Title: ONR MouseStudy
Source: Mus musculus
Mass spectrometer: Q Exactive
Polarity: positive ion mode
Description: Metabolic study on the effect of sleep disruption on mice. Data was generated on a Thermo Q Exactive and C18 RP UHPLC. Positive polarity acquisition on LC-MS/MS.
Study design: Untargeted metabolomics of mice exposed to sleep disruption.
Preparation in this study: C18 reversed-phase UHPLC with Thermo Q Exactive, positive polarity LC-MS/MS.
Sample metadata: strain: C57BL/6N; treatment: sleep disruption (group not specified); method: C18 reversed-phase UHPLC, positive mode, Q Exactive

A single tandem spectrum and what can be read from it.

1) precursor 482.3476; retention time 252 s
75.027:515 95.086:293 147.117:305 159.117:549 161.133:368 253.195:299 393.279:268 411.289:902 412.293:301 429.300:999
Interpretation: Ion C27H48NO6+, likely [M+NH4]+ of C27H44O6; structure open. Likely class: Steroids and steroid derivatives. (p = 0.90).
Peak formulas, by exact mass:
- 95.086 C7H11+
- 147.117 C11H15+
- 159.117 C12H15+
- 161.133 C12H17+
- 253.195 C19H25+
- 393.279 C27H37O2+ loss of H11NO4
- 411.289 C27H39O3+ loss of H9NO3
- 429.300 C27H41O4+ loss of 2 H2O + NH3
